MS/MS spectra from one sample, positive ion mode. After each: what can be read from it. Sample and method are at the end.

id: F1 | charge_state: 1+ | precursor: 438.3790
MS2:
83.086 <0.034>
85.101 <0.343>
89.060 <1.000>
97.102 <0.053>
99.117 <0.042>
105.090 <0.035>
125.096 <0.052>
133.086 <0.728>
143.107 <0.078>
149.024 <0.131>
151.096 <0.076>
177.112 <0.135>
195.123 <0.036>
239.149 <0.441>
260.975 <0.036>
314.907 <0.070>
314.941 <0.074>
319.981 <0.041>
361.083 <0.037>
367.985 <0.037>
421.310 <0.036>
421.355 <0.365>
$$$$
Ion C23H52NO6+, likely [M+NH4]+ of C23H48O6; structure open. Class: Organooxygen compounds. Confidence 0.96. Eluted at 10.7 min.
Peak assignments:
239.149 = C10H23O6+ loss of C13H29N
151.096 = C6H15O4+
143.107 = C8H15O2+
125.096 = C8H13O+
99.117 = C7H15+
97.102 = C7H13+
85.101 = C6H13+
Structure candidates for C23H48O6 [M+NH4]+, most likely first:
2-[2-[2-[2-(2-tridecoxyethoxy)ethoxy]ethoxy]ethoxy]ethanol, CCCCCCCCCCCCCOCCOCCOCCOCCOCCO: 0.30
other: 0.70

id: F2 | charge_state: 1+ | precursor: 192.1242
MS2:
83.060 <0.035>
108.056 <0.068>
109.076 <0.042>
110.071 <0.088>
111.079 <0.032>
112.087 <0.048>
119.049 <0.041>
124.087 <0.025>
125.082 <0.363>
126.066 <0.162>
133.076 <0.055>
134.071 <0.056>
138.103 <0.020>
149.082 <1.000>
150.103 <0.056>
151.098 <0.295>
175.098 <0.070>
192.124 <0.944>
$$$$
Composition C9H14N5+; not identified further. Confidence 0.98. Eluted at 11.1 min.
Peak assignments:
192.124 = precursor
175.098 = C9H11N4+ loss of NH3
151.098 = C7H11N4+ loss of C2H3N
150.103 = C8H12N3+ loss of CH2N2
149.082 = C7H9N4+ loss of C2H5N
134.071 = C7H8N3+ loss of C2H6N2
133.076 = C8H9N2+ loss of CH5N3
125.082 = C5H9N4+ loss of C4H5N
112.087 = C5H10N3+ loss of C4H4N2
110.071 = C5H8N3+ loss of C4H6N2
109.076 = C6H9N2+ loss of C3H5N3
108.056 = C5H6N3+ loss of C4H8N2

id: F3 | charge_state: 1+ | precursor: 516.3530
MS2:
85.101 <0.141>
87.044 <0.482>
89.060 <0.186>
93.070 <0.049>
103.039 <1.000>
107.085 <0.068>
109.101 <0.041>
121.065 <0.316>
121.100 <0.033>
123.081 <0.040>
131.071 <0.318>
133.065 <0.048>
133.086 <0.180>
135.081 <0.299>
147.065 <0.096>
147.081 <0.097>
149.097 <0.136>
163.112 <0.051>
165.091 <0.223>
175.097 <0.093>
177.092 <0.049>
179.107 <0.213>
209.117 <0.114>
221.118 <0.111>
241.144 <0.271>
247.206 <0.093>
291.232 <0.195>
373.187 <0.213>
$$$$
Composition C27H50NO8+; not identified further. Confidence 0.99. Eluted at 10.5 min.
Peak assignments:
373.187 = C18H29O8+ loss of C9H21N
291.232 = C19H31O2+
247.206 = C17H27O+
241.144 = C13H21O4+
221.118 = C13H17O3+
209.117 = C12H17O3+
179.107 = C11H15O2+
177.092 = C11H13O2+
175.097 = C8H15O4+
165.091 = C10H13O2+
163.112 = C11H15O+
149.097 = C10H13O+
147.081 = C10H11O+
147.065 = C6H11O4+
135.081 = C9H11O+
133.065 = C9H9O+
131.071 = C6H11O3+
121.065 = C8H9O+
109.101 = C8H13+
107.085 = C8H11+
103.039 = C4H7O3+
93.070 = C7H9+
87.044 = C4H7O2+
85.101 = C6H13+

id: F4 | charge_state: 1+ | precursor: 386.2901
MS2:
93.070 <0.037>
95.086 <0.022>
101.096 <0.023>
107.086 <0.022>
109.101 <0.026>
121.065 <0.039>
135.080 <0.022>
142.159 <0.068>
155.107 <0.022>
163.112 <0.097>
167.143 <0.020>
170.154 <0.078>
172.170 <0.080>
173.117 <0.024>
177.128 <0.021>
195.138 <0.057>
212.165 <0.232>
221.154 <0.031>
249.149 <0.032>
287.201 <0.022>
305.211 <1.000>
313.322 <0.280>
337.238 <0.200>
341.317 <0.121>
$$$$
Composition C21H40NO5+; not identified further. Confidence 0.98. Eluted at 10.4 min.
Peak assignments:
337.238 = C20H33O4+ loss of CH7NO
305.211 = C19H29O3+ loss of C2H11NO2
212.165 = C12H22NO2+ loss of C9H18O3
195.138 = C12H19O2+ loss of C9H21NO3
172.170 = C10H22NO+
170.154 = C10H20NO+
163.112 = C11H15O+

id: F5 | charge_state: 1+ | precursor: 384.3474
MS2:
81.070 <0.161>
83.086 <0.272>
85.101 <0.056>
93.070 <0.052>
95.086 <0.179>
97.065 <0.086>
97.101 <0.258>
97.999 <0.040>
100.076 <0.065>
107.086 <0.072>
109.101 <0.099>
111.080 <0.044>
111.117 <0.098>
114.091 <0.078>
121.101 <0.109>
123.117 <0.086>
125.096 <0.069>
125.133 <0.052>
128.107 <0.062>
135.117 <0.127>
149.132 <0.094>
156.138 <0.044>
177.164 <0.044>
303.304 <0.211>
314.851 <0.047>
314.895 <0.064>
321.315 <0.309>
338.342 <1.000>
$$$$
Ion C23H46NO3+, likely [M+H]+ of C23H45NO3; structure open. Confidence 0.96. Eluted at 11.3 min.
Peak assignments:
338.342 = C22H44NO+ loss of CH2O2
321.315 = C22H41O+ loss of CH5NO2
303.304 = C22H39+ loss of CH7NO3
177.164 = C13H21+
156.138 = C9H18NO+
149.132 = C11H17+
135.117 = C10H15+
128.107 = C7H14NO+
125.133 = C9H17+
125.096 = C8H13O+
123.117 = C9H15+
121.101 = C9H13+
114.091 = C6H12NO+
111.117 = C8H15+
111.080 = C7H11O+
109.101 = C8H13+
107.086 = C8H11+
100.076 = C5H10NO+
97.101 = C7H13+
97.065 = C6H9O+
95.086 = C7H11+
93.070 = C7H9+
85.101 = C6H13+
83.086 = C6H11+
81.070 = C6H9+
Structure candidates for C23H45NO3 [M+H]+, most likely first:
23-amino-23-oxotricosanoic acid, NC(=O)CCCCCCCCCCCCCCCCCCCCCC(=O)O: 0.14
other: 0.86

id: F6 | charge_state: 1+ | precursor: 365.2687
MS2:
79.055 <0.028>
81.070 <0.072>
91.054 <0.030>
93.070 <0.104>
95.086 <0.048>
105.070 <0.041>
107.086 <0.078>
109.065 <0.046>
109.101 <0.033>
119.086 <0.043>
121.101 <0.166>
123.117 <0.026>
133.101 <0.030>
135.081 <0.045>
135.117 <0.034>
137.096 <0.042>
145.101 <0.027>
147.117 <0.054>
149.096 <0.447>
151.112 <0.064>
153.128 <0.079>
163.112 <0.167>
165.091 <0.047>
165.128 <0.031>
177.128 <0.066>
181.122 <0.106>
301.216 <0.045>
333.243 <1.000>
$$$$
Composition C22H37O4+; not identified further. Confidence 1.00. Eluted at 11.0 min.
Peak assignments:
333.243 = C21H33O3+ loss of CH4O
301.216 = C20H29O2+ loss of C2H8O2
181.122 = C11H17O2+ loss of C11H20O2
177.128 = C12H17O+ loss of C10H20O3
165.091 = C10H13O2+
163.112 = C11H15O+
153.128 = C10H17O+
151.112 = C10H15O+
149.096 = C10H13O+
147.117 = C11H15+
137.096 = C9H13O+
135.081 = C9H11O+
121.101 = C9H13+
119.086 = C9H11+
109.065 = C7H9O+
107.086 = C8H11+
105.070 = C8H9+
95.086 = C7H11+
93.070 = C7H9+
81.070 = C6H9+

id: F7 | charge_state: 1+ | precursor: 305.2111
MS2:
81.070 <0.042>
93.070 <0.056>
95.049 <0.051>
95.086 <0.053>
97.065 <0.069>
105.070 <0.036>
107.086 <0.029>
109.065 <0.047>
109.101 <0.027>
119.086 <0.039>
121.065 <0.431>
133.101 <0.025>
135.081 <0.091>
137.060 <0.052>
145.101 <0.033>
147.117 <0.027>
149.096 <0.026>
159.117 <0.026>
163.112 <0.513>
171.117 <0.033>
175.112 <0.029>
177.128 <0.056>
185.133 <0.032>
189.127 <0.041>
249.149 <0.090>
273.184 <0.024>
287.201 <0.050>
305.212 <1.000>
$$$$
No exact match. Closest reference: FA 18:3;O ([M+H-H2O]+ 277.2162), shifted by +27.9949 (+CO). Ion formula C19H29O3+. The formula is firmer than the structure. Co-elutes with F4, which gives this ion as a fragment: possibly formed in the source. Eluted at 10.4 min.
Peak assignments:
305.212 = precursor
287.201 = C19H27O2+ loss of H2O
249.149 = C15H21O3+ loss of C4H8
189.127 = C13H17O+ loss of C6H12O2
185.133 = C14H17+ loss of C5H12O3
177.128 = C12H17O+ loss of C7H12O2
175.112 = C12H15O+ loss of C7H14O2
171.117 = C13H15+ loss of C6H14O3
163.112 = C11H15O+ loss of C8H14O2
159.117 = C12H15+ loss of C7H14O3
149.096 = C10H13O+ loss of C9H16O2
147.117 = C11H15+ loss of C8H14O3
145.101 = C11H13+ loss of C8H16O3
137.060 = C8H9O2+ loss of C11H20O
135.081 = C9H11O+ loss of C10H18O2
133.101 = C10H13+ loss of C9H16O3
121.065 = C8H9O+ loss of C11H20O2
119.086 = C9H11+ loss of C10H18O3
109.101 = C8H13+ loss of C11H16O3
109.065 = C7H9O+ loss of C12H20O2
107.086 = C8H11+ loss of C11H18O3
105.070 = C8H9+
97.065 = C6H9O+
95.086 = C7H11+
95.049 = C6H7O+
93.070 = C7H9+
81.070 = C6H9+

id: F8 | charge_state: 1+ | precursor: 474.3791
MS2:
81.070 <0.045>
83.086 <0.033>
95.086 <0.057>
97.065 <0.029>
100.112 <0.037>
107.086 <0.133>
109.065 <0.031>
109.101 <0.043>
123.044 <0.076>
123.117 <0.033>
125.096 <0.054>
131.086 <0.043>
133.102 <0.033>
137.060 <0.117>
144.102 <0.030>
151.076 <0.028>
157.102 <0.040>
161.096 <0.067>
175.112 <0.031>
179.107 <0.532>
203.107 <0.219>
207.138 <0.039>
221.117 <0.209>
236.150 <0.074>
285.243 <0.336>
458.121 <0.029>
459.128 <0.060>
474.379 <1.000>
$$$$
Lipid: LDGTS 16:0 (C26H51NO6, [M+H]+). Eluted at 10.1 min.
Peak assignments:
474.379 = precursor
285.243 = C17H33O3+ loss of C9H19NO3
236.150 = C10H22NO5+
221.117 = C13H17O3+
207.138 = C13H19O2+
203.107 = C13H15O2+
179.107 = C11H15O2+
175.112 = C12H15O+
161.096 = C11H13O+
157.102 = C12H13+
151.076 = C9H11O2+
144.102 = C7H14NO2+
137.060 = C8H9O2+
133.102 = C10H13+
131.086 = C10H11+
125.096 = C8H13O+
123.117 = C9H15+
123.044 = C7H7O2+
109.101 = C8H13+
109.065 = C7H9O+
107.086 = C8H11+
100.112 = C6H14N+
97.065 = C6H9O+
95.086 = C7H11+
83.086 = C6H11+
81.070 = C6H9+

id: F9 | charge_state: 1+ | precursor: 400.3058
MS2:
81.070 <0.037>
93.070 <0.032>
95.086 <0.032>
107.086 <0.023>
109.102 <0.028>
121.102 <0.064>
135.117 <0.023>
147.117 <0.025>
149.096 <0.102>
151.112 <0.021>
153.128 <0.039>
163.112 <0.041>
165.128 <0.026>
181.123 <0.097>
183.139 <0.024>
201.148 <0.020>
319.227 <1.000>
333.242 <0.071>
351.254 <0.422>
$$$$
Ion C22H42NO5+, likely [M+NH4]+ of C22H38O5; structure open. Confidence 0.98. Eluted at 10.5 min.
Peak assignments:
351.254 = C21H35O4+ loss of CH7NO
319.227 = C20H31O3+ loss of C2H11NO2
181.123 = C11H17O2+
163.112 = C11H15O+
149.096 = C10H13O+
121.102 = C9H13+

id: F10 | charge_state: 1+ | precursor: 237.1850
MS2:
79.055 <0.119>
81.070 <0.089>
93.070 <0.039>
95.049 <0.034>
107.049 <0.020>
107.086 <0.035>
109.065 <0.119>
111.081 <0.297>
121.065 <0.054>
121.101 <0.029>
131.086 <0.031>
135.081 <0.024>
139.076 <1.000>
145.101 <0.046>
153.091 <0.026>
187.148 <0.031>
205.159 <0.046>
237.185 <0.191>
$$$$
Composition C15H25O2+; not identified further. Confidence 1.00. Eluted at 10.7 min.
Peak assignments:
237.185 = precursor
205.159 = C14H21O+ loss of CH4O
139.076 = C8H11O2+ loss of C7H14
121.065 = C8H9O+ loss of C7H16O
111.081 = C7H11O+ loss of C8H14O
109.065 = C7H9O+ loss of C8H16O
81.070 = C6H9+ loss of C9H16O2
79.055 = C6H7+ loss of C9H18O2

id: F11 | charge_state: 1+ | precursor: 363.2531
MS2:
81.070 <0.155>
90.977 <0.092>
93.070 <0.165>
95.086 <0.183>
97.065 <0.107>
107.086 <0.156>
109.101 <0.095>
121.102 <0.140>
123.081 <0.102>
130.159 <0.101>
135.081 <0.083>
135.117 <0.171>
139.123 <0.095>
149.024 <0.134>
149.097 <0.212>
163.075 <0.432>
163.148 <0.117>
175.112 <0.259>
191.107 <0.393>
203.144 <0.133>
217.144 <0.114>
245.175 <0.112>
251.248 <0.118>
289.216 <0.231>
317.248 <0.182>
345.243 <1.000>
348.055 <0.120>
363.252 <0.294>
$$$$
Composition C22H35O4+; not identified further. Confidence 0.99. Eluted at 10.1 min.
Peak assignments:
363.252 = precursor
345.243 = C22H33O3+ loss of H2O
317.248 = C21H33O2+ loss of CH2O2
289.216 = C19H29O2+ loss of C3H6O2
245.175 = C13H25O4+ loss of C9H10
217.144 = C11H21O4+ loss of C11H14
203.144 = C14H19O+ loss of C8H16O3
191.107 = C12H15O2+ loss of C10H20O2
175.112 = C12H15O+ loss of C10H20O3
163.148 = C12H19+
163.075 = C10H11O2+
149.097 = C10H13O+
149.024 = C8H5O3+
135.117 = C10H15+
135.081 = C9H11O+
123.081 = C8H11O+
121.102 = C9H13+
109.101 = C8H13+
107.086 = C8H11+
97.065 = C6H9O+
95.086 = C7H11+
93.070 = C7H9+
81.070 = C6H9+

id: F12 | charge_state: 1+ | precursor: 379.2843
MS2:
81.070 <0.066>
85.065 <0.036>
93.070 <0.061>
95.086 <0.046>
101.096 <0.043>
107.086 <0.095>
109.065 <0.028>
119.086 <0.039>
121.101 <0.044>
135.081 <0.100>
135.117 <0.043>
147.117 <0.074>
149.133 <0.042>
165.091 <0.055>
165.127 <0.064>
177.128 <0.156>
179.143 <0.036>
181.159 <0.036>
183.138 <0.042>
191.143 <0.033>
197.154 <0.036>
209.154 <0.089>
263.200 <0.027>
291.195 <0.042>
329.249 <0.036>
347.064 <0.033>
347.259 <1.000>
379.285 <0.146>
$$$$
Composition C23H39O4+; not identified further. Confidence 0.99. Eluted at 10.7 min.
Peak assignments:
379.285 = precursor
347.259 = C22H35O3+ loss of CH4O
291.195 = C18H27O3+ loss of C5H12O
209.154 = C13H21O2+ loss of C10H18O2
183.138 = C11H19O2+ loss of C12H20O2
177.128 = C12H17O+
165.127 = C11H17O+
165.091 = C10H13O2+
149.133 = C11H17+
147.117 = C11H15+
135.117 = C10H15+
135.081 = C9H11O+
121.101 = C9H13+
107.086 = C8H11+
101.096 = C6H13O+
95.086 = C7H11+
93.070 = C7H9+
81.070 = C6H9+

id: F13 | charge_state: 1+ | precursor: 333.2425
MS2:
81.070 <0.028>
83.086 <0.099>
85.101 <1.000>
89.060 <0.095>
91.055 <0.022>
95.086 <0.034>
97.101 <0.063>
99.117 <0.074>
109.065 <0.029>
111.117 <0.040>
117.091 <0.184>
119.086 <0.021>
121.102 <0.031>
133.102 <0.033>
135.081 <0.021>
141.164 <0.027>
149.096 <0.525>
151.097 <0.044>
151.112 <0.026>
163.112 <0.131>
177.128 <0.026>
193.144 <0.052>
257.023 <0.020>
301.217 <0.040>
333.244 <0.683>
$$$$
Composition C21H33O3+; not identified further. Confidence 1.00. Eluted at 11.0 min.
Peak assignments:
333.244 = precursor
301.217 = C20H29O2+ loss of CH4O
163.112 = C11H15O+ loss of C10H18O2
149.096 = C10H13O+ loss of C11H20O2
117.091 = C6H13O2+
99.117 = C7H15+
97.101 = C7H13+
85.101 = C6H13+
83.086 = C6H11+

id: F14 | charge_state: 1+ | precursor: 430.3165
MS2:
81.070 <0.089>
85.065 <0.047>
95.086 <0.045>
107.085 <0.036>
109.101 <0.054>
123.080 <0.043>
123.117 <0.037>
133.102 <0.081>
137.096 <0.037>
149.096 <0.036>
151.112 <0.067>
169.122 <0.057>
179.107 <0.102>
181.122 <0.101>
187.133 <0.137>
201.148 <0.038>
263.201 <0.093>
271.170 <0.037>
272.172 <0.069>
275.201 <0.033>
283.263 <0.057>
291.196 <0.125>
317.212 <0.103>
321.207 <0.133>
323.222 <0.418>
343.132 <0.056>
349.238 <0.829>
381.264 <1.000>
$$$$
Ion C23H44NO6+, likely [M+NH4]+ of C23H40O6; structure open. Confidence 0.95. Eluted at 10.2 min.
Peak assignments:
381.264 = C22H37O5+ loss of CH7NO
349.238 = C21H33O4+ loss of C2H11NO2
317.212 = C20H29O3+ loss of C3H15NO3
283.263 = C18H35O2+ loss of C5H9NO4
187.133 = C10H19O3+
181.122 = C11H17O2+
179.107 = C11H15O2+
169.122 = C10H17O2+
151.112 = C10H15O+
133.102 = C10H13+
123.080 = C8H11O+
109.101 = C8H13+
95.086 = C7H11+
85.065 = C5H9O+
81.070 = C6H9+

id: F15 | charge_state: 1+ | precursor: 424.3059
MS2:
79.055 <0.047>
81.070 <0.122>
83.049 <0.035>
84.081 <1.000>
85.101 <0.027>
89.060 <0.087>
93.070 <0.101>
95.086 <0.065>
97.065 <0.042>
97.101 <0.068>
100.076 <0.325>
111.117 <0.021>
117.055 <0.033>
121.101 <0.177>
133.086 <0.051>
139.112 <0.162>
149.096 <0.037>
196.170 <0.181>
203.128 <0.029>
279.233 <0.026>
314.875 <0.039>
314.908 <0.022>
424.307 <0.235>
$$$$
Best ion formula, uncertain: C24H42NO5+. Confidence 0.52. Eluted at 10.6 min.
Peak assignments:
424.307 = precursor
196.170 = C12H22NO+
139.112 = C9H15O+
121.101 = C9H13+
100.076 = C5H10NO+
97.101 = C7H13+
97.065 = C6H9O+
95.086 = C7H11+
93.070 = C7H9+
84.081 = C5H10N+
81.070 = C6H9+
79.055 = C6H7+

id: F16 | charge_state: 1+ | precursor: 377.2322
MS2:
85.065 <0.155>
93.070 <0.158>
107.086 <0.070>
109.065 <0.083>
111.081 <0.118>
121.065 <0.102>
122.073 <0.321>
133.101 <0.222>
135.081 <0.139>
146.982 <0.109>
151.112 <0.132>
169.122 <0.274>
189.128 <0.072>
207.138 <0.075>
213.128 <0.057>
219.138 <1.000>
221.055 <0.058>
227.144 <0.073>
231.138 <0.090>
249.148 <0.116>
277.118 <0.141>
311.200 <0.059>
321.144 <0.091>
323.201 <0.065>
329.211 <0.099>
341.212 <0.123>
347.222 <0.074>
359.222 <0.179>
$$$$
Composition C22H33O5+; not identified further. Confidence 0.98. Eluted at 10.3 min.
Peak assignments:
359.222 = C22H31O4+ loss of H2O
347.222 = C21H31O4+ loss of CH2O
341.212 = C22H29O3+ loss of 2 H2O
329.211 = C21H29O3+ loss of CH4O2
323.201 = C22H27O2+ loss of 3 H2O
249.148 = C15H21O3+ loss of C7H12O2
231.138 = C15H19O2+ loss of C7H14O3
227.144 = C16H19O+ loss of C6H14O4
219.138 = C14H19O2+ loss of C8H14O3
213.128 = C15H17O+ loss of C7H16O4
207.138 = C13H19O2+ loss of C9H14O3
189.128 = C13H17O+ loss of C9H16O4
169.122 = C10H17O2+
151.112 = C10H15O+
135.081 = C9H11O+
133.101 = C10H13+
122.073 = C8H10O+•
121.065 = C8H9O+
111.081 = C7H11O+
109.065 = C7H9O+
107.086 = C8H11+
93.070 = C7H9+
85.065 = C5H9O+

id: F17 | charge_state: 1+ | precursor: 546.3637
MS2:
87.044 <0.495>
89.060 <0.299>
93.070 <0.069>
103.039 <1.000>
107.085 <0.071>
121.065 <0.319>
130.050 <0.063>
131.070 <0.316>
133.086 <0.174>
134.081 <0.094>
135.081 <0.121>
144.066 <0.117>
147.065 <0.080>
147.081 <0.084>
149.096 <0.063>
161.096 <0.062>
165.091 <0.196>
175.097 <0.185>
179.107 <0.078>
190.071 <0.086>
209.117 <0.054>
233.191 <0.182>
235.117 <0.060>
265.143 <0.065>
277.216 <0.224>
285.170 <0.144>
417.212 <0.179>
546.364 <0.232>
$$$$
Composition C28H52NO9+; not identified further. Confidence 1.00. Eluted at 10.3 min.
Peak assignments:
546.364 = precursor
417.212 = C20H33O9+ loss of C8H19N
285.170 = C15H25O5+
265.143 = C15H21O4+
235.117 = C10H19O6+
233.191 = C16H25O+
209.117 = C12H17O3+
190.071 = C7H12NO5+
179.107 = C11H15O2+
175.097 = C8H15O4+
165.091 = C10H13O2+
161.096 = C11H13O+
149.096 = C10H13O+
147.081 = C10H11O+
147.065 = C6H11O4+
135.081 = C9H11O+
133.086 = C6H13O3+
131.070 = C6H11O3+
121.065 = C8H9O+
107.085 = C8H11+
103.039 = C4H7O3+
93.070 = C7H9+
89.060 = C4H9O2+
87.044 = C4H7O2+

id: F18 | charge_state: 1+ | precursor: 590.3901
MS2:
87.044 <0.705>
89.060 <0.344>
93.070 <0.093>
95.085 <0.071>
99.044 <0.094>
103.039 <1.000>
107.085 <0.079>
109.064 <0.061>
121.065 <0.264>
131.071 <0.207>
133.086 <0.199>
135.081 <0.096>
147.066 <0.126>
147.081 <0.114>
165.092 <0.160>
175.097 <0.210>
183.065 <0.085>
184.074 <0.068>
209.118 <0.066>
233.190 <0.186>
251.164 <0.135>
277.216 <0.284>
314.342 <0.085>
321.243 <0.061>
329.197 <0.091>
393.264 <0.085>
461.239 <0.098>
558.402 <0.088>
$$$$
Ion C30H56NO10+, likely [M+NH4]+ of C30H52O10; structure open. Class: Benzene and substituted derivatives. Confidence 0.96. Eluted at 10.3 min.
Peak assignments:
461.239 = C22H37O10+ loss of C8H19N
329.197 = C17H29O6+
321.243 = C20H33O3+
314.342 = C20H44NO+
277.216 = C18H29O2+
251.164 = C15H23O3+
233.190 = C16H25O+
209.118 = C12H17O3+
183.065 = C9H11O4+
175.097 = C8H15O4+
165.092 = C10H13O2+
147.081 = C10H11O+
147.066 = C6H11O4+
135.081 = C9H11O+
133.086 = C6H13O3+
131.071 = C6H11O3+
121.065 = C8H9O+
109.064 = C7H9O+
107.085 = C8H11+
103.039 = C4H7O3+
99.044 = C5H7O2+
95.085 = C7H11+
93.070 = C7H9+
89.060 = C4H9O2+
87.044 = C4H7O2+
Structure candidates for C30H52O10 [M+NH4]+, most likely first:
CC(C)(C)CC(C)(C)c1ccc(OCCOCCOCCOCCOCCOCCOCCOCC(=O)O)cc1 (in silico): 0.18
CCCCCCCCc1ccc(OCCOCCOCCOCCOCCOCCOCCOCC(=O)O)cc1: 0.07
other: 0.75

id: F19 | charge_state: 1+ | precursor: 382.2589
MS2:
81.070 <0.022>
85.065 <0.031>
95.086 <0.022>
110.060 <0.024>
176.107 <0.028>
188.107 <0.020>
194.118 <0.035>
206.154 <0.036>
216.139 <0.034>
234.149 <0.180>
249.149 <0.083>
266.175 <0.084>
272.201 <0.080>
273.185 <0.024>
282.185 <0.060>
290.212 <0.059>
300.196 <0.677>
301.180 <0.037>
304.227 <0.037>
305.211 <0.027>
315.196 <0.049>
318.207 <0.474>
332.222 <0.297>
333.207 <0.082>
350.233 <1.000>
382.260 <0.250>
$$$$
Composition C21H36NO5+; not identified further. Confidence 0.99. Eluted at 10.2 min.
Peak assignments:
382.260 = precursor
350.233 = C20H32NO4+ loss of CH4O
333.207 = C20H29O4+ loss of CH7NO
332.222 = C20H30NO3+ loss of CH6O2
318.207 = C19H28NO3+ loss of C2H8O2
315.196 = C20H27O3+ loss of CH9NO2
300.196 = C19H26NO2+ loss of C2H10O3
290.212 = C18H28NO2+ loss of C3H8O3
282.185 = C19H24NO+ loss of C2H12O4
272.201 = C18H26NO+ loss of C3H10O4
266.175 = C15H24NO3+ loss of C6H12O2
249.149 = C15H21O3+ loss of C6H15NO2
234.149 = C14H20NO2+ loss of C7H16O3

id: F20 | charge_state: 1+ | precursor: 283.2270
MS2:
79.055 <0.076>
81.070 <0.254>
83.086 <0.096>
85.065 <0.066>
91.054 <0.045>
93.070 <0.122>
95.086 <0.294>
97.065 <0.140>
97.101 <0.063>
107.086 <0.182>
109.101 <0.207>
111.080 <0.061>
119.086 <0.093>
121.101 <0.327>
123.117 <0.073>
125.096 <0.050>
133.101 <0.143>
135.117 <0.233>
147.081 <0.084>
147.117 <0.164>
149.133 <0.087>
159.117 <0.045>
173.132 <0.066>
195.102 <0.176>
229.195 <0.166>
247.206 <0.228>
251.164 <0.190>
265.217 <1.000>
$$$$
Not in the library, but it fragments like FA 18:2;O offset by -14.0157 = -CH2. Formula C17H30O3, [M+H]+. Suggests one CH2 fewer (demethylated form or lower homolog). Treat the relationship as a lead only. Eluted at 10.2 min.
Peak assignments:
265.217 = C17H29O2+ loss of H2O
247.206 = C17H27O+ loss of 2 H2O
229.195 = C17H25+ loss of 3 H2O
149.133 = C11H17+ loss of C6H14O3
147.117 = C11H15+ loss of C6H16O3
135.117 = C10H15+ loss of C7H16O3
133.101 = C10H13+ loss of C7H18O3
125.096 = C8H13O+ loss of C9H18O2
123.117 = C9H15+ loss of C8H16O3
121.101 = C9H13+ loss of C8H18O3
119.086 = C9H11+ loss of C8H20O3
111.080 = C7H11O+ loss of C10H20O2
109.101 = C8H13+ loss of C9H18O3
107.086 = C8H11+ loss of C9H20O3
97.101 = C7H13+ loss of C10H18O3
97.065 = C6H9O+ loss of C11H22O2
95.086 = C7H11+ loss of C10H20O3
93.070 = C7H9+ loss of C10H22O3
91.054 = C7H7+ loss of C10H24O3
85.065 = C5H9O+ loss of C12H22O2
83.086 = C6H11+
81.070 = C6H9+
79.055 = C6H7+

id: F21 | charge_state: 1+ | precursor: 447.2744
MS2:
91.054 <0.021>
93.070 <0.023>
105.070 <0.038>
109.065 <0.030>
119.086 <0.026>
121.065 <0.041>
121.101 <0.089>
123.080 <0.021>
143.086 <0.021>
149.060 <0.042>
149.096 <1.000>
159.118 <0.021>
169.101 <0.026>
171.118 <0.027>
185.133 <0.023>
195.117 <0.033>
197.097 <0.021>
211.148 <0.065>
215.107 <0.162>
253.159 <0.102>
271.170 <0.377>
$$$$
Composition C26H39O6+; not identified further. Confidence 0.95. Eluted at 10.2 min.
Peak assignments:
271.170 = C18H23O2+ loss of C8H16O4
253.159 = C18H21O+ loss of C8H18O5
215.107 = C14H15O2+
211.148 = C16H19+
149.096 = C10H13O+
149.060 = C9H9O2+
121.101 = C9H13+
121.065 = C8H9O+

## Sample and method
Source given for the study: Ocean Environmental Samples
Acquired on: Q Exactive
Method: Q Exactive LC-MS
Dataset: 220420 PlumesBlooms EnvMetabOrbi
Tags: Ocean
